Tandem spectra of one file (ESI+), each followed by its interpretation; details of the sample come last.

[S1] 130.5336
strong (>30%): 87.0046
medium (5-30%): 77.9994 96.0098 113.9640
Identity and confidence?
No annotation. tR 15.5 min.

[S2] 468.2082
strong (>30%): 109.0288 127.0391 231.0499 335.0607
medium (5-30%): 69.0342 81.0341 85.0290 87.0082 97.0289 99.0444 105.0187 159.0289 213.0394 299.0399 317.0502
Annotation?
Ion C19H34NO12+, likely [M+NH4]+ of C19H30O12; structure open. tR 16.4 min.
Assigned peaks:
  231.0499 C9H11O7+
  213.0394 C9H9O6+
  159.0289 C6H7O5+
  127.0391 C6H7O3+
  109.0288 C6H5O2+
  105.0187 C3H5O4+
  99.0444 C5H7O2+
  97.0289 C5H5O2+
  87.0082 C3H3O3+
  85.0290 C4H5O2+
  81.0341 C5H5O+
  69.0342 C4H5O+

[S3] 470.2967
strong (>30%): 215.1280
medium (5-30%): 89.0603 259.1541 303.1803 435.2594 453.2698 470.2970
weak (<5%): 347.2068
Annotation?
Ion C21H44NO10+, likely [M+NH4]+ of C21H40O10; structure open. tR 15.2 min.
Assigned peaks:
  470.2970 precursor
  453.2698 C21H41O10+ (NH3 lost)
  435.2594 C21H39O9+ (H2O + NH3 lost)
  215.1280 C11H19O4+
  89.0603 C4H9O2+
Structure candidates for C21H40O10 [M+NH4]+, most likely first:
  O=C(O)CCCCCCCC(=O)OCCOCCOCCOCCOCCOCCO (in silico), p=21%
  something else, p=79%

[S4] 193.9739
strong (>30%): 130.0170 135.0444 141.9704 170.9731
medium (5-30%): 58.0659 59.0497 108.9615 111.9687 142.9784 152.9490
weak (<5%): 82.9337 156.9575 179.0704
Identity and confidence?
Unknown. tR 15.1 min.

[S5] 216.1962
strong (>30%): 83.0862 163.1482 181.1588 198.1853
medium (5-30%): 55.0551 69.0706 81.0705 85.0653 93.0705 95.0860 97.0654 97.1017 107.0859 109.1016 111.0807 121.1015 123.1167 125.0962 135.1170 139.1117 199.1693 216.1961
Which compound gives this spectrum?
Ion formula C12H26NO2+; adduct and structure open. tR 15.9 min.
Assigned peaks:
  216.1961 precursor
  199.1693 C12H23O2+ (NH3 lost)
  198.1853 C12H24NO+ (H2O lost)
  181.1588 C12H21O+ (H2O + NH3 lost)
  163.1482 C12H19+ (2 H2O + NH3 lost)
  139.1117 C9H15O+ (C3H11NO lost)
  135.1170 C10H15+ (C2H11NO2 lost)
  123.1167 C9H15+ (C3H11NO2 lost)
  121.1015 C9H13+ (C3H13NO2 lost)
  111.0807 C7H11O+ (C5H15NO lost)
  109.1016 C8H13+ (C4H13NO2 lost)
  107.0859 C8H11+ (C4H15NO2 lost)
  97.1017 C7H13+ (C5H13NO2 lost)
  97.0654 C6H9O+ (C6H17NO lost)
  95.0860 C7H11+ (C5H15NO2 lost)
  93.0705 C7H9+ (C5H17NO2 lost)
  85.0653 C5H9O+ (C7H17NO lost)
  83.0862 C6H11+ (C6H15NO2 lost)
  81.0705 C6H9+ (C6H17NO2 lost)
  69.0706 C5H9+ (C7H17NO2 lost)
  55.0551 C4H7+ (C8H19NO2 lost)

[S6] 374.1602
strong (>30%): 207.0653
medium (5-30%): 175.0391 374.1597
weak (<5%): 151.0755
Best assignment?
Ion formula C20H24NO6+; adduct and structure open. Class: Cinnamic acids and derivatives. tR 15.1 min.
Assigned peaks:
  374.1597 precursor
  207.0653 C11H11O4+ (C9H13NO2 lost)
  175.0391 C10H7O3+ (C10H17NO3 lost)
  151.0755 C9H11O2+

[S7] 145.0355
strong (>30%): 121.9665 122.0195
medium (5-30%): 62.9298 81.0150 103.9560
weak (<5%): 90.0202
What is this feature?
Not annotated. tR 15.7 min.

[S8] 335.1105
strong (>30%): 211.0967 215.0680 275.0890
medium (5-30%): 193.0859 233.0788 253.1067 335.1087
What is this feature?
Ion C15H20NaO7+, likely [M+Na]+ of C15H20O7; structure open. tR 15.1 min.
Assigned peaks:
  335.1087 precursor
  275.0890 C13H16NaO5+ (C2H4O2 lost)
  253.1067 C13H17O5+ (C2H3NaO2 lost)
  233.0788 C11H14NaO4+ (C4H6O3 lost)
  215.0680 C11H12NaO3+ (C4H8O4 lost)
  211.0967 C11H15O4+ (C4H5NaO3 lost)
  193.0859 C11H13O3+ (C4H7NaO4 lost)
Structure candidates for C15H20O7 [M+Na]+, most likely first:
  [2-acetyloxy-2-(3,4,5-trimethoxyphenyl)ethyl] acetate, COc1cc(C(COC(C)=O)OC(C)=O)cc(OC)c1OC, p=45%
  COc1cc(O)c(C(OC(C)=O)C(C)OC(C)=O)cc1OC (in silico), p=5%
  COC(=O)C1=COC(OC(C)=O)C2C(C)CC(OC(C)=O)C12, p=5%
  something else, p=45%

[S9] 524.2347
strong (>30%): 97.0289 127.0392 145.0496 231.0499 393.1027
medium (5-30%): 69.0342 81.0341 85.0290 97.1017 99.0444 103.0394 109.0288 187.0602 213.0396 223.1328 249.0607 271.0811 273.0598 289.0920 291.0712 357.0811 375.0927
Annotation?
Ion C22H38NO13+, likely [M+NH4]+ of C22H34O13; structure open. Class: Saccharolipids. tR 15.0 min.
Assigned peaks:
  393.1027 C15H21O12+ (C7H17NO lost)
  291.0712 C11H15O9+
  289.0920 C12H17O8+
  271.0811 C12H15O7+
  249.0607 C9H13O8+
  231.0499 C9H11O7+
  223.1328 C13H19O3+
  213.0396 C9H9O6+
  187.0602 C8H11O5+
  145.0496 C6H9O4+
  127.0392 C6H7O3+
  109.0288 C6H5O2+
  103.0394 C4H7O3+
  99.0444 C5H7O2+
  97.1017 C7H13+
  97.0289 C5H5O2+
  85.0290 C4H5O2+
  81.0341 C5H5O+
  69.0342 C4H5O+

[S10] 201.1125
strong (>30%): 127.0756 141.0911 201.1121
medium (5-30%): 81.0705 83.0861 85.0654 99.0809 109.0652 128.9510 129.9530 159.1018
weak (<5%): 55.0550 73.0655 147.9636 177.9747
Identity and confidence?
Ion formula C10H17O4+; adduct and structure open. tR 15.2 min.
Assigned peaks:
  201.1121 precursor
  159.1018 C8H15O3+ (C2H2O lost)
  141.0911 C8H13O2+ (C2H4O2 lost)
  127.0756 C7H11O2+ (C3H6O2 lost)
  109.0652 C7H9O+ (C3H8O3 lost)
  99.0809 C6H11O+ (C4H6O3 lost)
  85.0654 C5H9O+ (C5H8O3 lost)
  83.0861 C6H11+ (C4H6O4 lost)
  81.0705 C6H9+ (C4H8O4 lost)
  73.0655 C4H9O+ (C6H8O3 lost)
  55.0550 C4H7+ (C6H10O4 lost)

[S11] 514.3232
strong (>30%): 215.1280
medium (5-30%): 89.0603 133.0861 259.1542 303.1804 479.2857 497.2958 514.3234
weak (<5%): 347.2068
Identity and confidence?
Ion C23H48NO11+, likely [M+NH4]+ of C23H44O11; structure open. tR 15.6 min.
Assigned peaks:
  514.3234 precursor
  497.2958 C23H45O11+ (NH3 lost)
  479.2857 C23H43O10+ (H2O + NH3 lost)
  259.1542 C13H23O5+
  215.1280 C11H19O4+
  133.0861 C6H13O3+
  89.0603 C4H9O2+
Structure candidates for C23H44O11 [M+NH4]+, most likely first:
  O=C(O)CCCCCCCC(=O)OCCOCCOCCOCCOCCOCCOCCO (in silico), p=15%
  O=C(CCCCCCCC(=O)OCCOCCOCCOCCO)OCCOCCOCCO (in silico), p=7%
  something else, p=78%

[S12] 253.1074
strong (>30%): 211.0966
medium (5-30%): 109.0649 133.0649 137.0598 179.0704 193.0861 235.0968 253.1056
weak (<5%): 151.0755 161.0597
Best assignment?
Ion C13H17O5+, likely [M+H]+ of C13H16O5; structure open. tR 15.1 min.
Assigned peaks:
  253.1056 precursor
  235.0968 C13H15O4+ (H2O lost)
  211.0966 C11H15O4+ (C2H2O lost)
  193.0861 C11H13O3+ (C2H4O2 lost)
  179.0704 C10H11O3+ (C3H6O2 lost)
  161.0597 C10H9O2+ (C3H8O3 lost)
  151.0755 C9H11O2+ (C4H6O3 lost)
  137.0598 C8H9O2+ (C5H8O3 lost)
  133.0649 C9H9O+ (C4H8O4 lost)
  109.0649 C7H9O+ (C6H8O4 lost)

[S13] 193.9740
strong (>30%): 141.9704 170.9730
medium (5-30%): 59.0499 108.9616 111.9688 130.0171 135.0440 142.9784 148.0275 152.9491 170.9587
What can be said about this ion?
No confident match or formula. tR 15.2 min.

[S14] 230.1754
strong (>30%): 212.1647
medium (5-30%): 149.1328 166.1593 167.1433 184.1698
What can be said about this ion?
Ion C12H24NO3+, likely [M+H]+ of C12H23NO3; structure open. tR 15.5 min.
Assigned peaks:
  212.1647 C12H22NO2+ (H2O lost)
  184.1698 C11H22NO+ (CH2O2 lost)
  167.1433 C11H19O+ (CH5NO2 lost)
  166.1593 C11H20N+ (CH2O2 + H2O lost)
  149.1328 C11H17+ (CH7NO3 lost)
Structure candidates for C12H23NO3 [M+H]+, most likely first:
  12-amino-12-oxododecanoic acid, NC(=O)CCCCCCCCCCC(=O)O (in silico), p=21%
  something else, p=79%

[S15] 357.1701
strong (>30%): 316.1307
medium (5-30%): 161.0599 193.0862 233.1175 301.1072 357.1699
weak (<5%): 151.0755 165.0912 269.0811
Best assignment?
Ion formula C21H25O5+; adduct and structure open. tR 15.2 min.
Assigned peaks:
  357.1699 precursor
  316.1307 C18H20O5+•
  301.1072 C17H17O5+ (C4H8 lost)
  269.0811 C16H13O4+ (C5H12O lost)
  233.1175 C14H17O3+ (C7H8O2 lost)
  193.0862 C11H13O3+ (C10H12O2 lost)
  165.0912 C10H13O2+ (C11H12O3 lost)
  161.0599 C10H9O2+ (C11H16O3 lost)
  151.0755 C9H11O2+

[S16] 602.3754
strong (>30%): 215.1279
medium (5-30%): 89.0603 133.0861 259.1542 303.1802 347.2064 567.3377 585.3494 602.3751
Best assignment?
Ion C27H56NO13+, likely [M+NH4]+ of C27H52O13; structure open. tR 16.2 min.
Assigned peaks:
  602.3751 precursor
  585.3494 C27H53O13+ (NH3 lost)
  567.3377 C27H51O12+ (H2O + NH3 lost)
  303.1802 C15H27O6+
  259.1542 C13H23O5+
  215.1279 C11H19O4+
  133.0861 C6H13O3+
  89.0603 C4H9O2+
Structure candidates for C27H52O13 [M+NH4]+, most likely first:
  O=C(O)CCCCCCCC(=O)OCCOCCOCCOCCOCCOCCOCCOCCOCCO (in silico), p=15%
  O=C(CCCCCCCC(=O)OCCOCCOCCOCCOCCO)OCCOCCOCCOCCO (in silico), p=7%
  something else, p=78%

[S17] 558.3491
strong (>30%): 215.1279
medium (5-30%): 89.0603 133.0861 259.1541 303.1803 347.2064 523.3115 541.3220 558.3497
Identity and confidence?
Ion C25H52NO12+, likely [M+NH4]+ of C25H48O12; structure open. tR 15.9 min.
Assigned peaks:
  558.3497 precursor
  541.3220 C25H49O12+ (NH3 lost)
  523.3115 C25H47O11+ (H2O + NH3 lost)
  303.1803 C15H27O6+
  259.1541 C13H23O5+
  215.1279 C11H19O4+
  133.0861 C6H13O3+
  89.0603 C4H9O2+
Structure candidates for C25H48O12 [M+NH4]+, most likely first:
  O=C(O)CCCCCCCC(=O)OCCOCCOCCOCCOCCOCCOCCOCCO (in silico), p=13%
  O=C(CCCCCCCC(=O)OCCOCCOCCOCCO)OCCOCCOCCOCCO (in silico), p=9%
  something else, p=78%

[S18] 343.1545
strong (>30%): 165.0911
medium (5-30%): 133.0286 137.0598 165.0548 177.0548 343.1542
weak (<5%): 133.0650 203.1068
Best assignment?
Ion formula C20H23O5+; adduct and structure open. tR 15.8 min.
Assigned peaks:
  343.1542 precursor
  203.1068 C13H15O2+ (C7H8O3 lost)
  177.0548 C10H9O3+ (C10H14O2 lost)
  165.0911 C10H13O2+ (C10H10O3 lost)
  165.0548 C9H9O3+ (C11H14O2 lost)
  137.0598 C8H9O2+
  133.0650 C9H9O+
  133.0286 C8H5O2+

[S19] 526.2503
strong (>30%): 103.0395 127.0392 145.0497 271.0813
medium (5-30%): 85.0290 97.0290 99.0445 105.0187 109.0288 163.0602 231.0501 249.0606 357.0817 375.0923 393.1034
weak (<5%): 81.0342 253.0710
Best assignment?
Ion C22H40NO13+, likely [M+NH4]+ of C22H36O13; structure open. tR 16.2 min.
Assigned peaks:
  271.0813 C12H15O7+
  253.0710 C12H13O6+
  249.0606 C9H13O8+
  231.0501 C9H11O7+
  163.0602 C6H11O5+
  145.0497 C6H9O4+
  127.0392 C6H7O3+
  109.0288 C6H5O2+
  105.0187 C3H5O4+
  103.0395 C4H7O3+
  99.0445 C5H7O2+
  97.0290 C5H5O2+
  85.0290 C4H5O2+
  81.0342 C5H5O+

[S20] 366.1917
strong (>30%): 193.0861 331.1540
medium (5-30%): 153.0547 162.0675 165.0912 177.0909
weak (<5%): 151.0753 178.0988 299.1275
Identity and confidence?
Best ion formula, uncertain: C19H28NO6+. tR 16.0 min.
Assigned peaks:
  331.1540 C19H23O5+ (H2O + NH3 lost)
  299.1275 C18H19O4+ (CH9NO2 lost)
  193.0861 C11H13O3+ (C8H15NO3 lost)
  177.0909 C11H13O2+ (C8H15NO4 lost)
  165.0912 C10H13O2+
  153.0547 C8H9O3+
  151.0753 C9H11O2+

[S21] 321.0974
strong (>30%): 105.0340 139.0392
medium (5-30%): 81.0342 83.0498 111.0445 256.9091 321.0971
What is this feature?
Ion formula C16H17O7+; adduct and structure open. Class: Benzene and substituted derivatives. tR 14.9 min.
Assigned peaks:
  321.0971 precursor
  139.0392 C7H7O3+ (C9H10O4 lost)
  111.0445 C6H7O2+
  105.0340 C7H5O+
  83.0498 C5H7O+
  81.0342 C5H5O+

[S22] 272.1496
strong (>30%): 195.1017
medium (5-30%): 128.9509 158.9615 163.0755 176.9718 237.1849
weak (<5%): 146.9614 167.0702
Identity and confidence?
Ion formula C13H22NO5+; adduct and structure open. tR 15.5 min.
Assigned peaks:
  195.1017 C11H15O3+ (C2H7NO2 lost)
  167.0702 C9H11O3+ (C4H11NO2 lost)
  163.0755 C10H11O2+ (C3H11NO3 lost)

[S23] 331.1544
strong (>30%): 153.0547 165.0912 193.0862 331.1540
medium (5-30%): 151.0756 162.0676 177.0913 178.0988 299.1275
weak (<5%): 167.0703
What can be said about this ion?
Ion formula C19H23O5+; adduct and structure open. Co-elutes with S20, which gives this ion as a fragment: possibly formed in the source. tR 16.0 min.
Assigned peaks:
  331.1540 precursor
  299.1275 C18H19O4+ (CH4O lost)
  193.0862 C11H13O3+ (C8H10O2 lost)
  177.0913 C11H13O2+ (C8H10O3 lost)
  167.0703 C9H11O3+ (C10H12O2 lost)
  165.0912 C10H13O2+ (C9H10O3 lost)
  162.0676 C10H10O2+•
  153.0547 C8H9O3+ (C11H14O2 lost)
  151.0756 C9H11O2+ (C10H12O3 lost)

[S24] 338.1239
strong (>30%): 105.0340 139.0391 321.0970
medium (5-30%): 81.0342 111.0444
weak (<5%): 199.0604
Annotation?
Ion C16H20NO7+, likely [M+NH4]+ of C16H16O7; structure open. Class: Benzene and substituted derivatives. tR 14.9 min.
Assigned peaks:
  321.0970 C16H17O7+ (NH3 lost)
  199.0604 C9H11O5+ (C7H9NO2 lost)
  139.0391 C7H7O3+ (C9H13NO4 lost)
  111.0444 C6H7O2+
  105.0340 C7H5O+
  81.0342 C5H5O+
Structure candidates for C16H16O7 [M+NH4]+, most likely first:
  CC(=O)OC1C(O)C2C=CC1(COC(=O)c1ccccc1)OO2, p=16%
  CC(=O)OC1C(O)C2OC2C2OC12COC(=O)c1ccccc1, p=16%
  CC(=O)OC1C2OC2C2OC2(COC(=O)c2ccccc2)C1O, p=13%
  CC(=O)OC1C2CC3OC(O2)OC1C3OC(=O)c1ccccc1 (in silico), p=5%
  CC(=O)OC1C2OCC(O2)C2OC21COC(=O)c1ccccc1 (in silico), p=4%
  something else, p=46%

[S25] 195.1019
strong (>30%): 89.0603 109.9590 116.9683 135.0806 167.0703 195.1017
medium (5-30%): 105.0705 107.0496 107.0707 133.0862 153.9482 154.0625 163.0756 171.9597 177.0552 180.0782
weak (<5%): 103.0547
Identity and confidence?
Ion C11H15O3+, likely [M+H]+ of C11H14O3; structure open. tR 15.8 min.
Assigned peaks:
  195.1017 precursor
  167.0703 C9H11O3+ (C2H4 lost)
  163.0756 C10H11O2+ (CH4O lost)
  135.0806 C9H11O+ (C2H4O2 lost)
  107.0707 C4H11O3+ (C7H4 lost)
  107.0496 C7H7O+ (C4H8O2 lost)
  105.0705 C8H9+ (C3H6O3 lost)
  103.0547 C8H7+ (C3H8O3 lost)
Structure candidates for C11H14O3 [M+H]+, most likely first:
  Methoxyeugenol, C=CCc1cc(OC)c(O)c(OC)c1, p=26%
  11,12-dioxatetracyclo[7.2.1.13,6.02,7]tridec-4-en-8-ol, OC1C2COC(O2)C2C3C=CC(C3)C12, p=7%
  2,6-Dimethoxy-4-(1-propenyl)phenol, CC=Cc1cc(OC)c(O)c(OC)c1, p=6%
  something else, p=61%

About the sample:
Source: Piper nigrum
Mass spectrometer: Q Exactive
Material: leaf
Title: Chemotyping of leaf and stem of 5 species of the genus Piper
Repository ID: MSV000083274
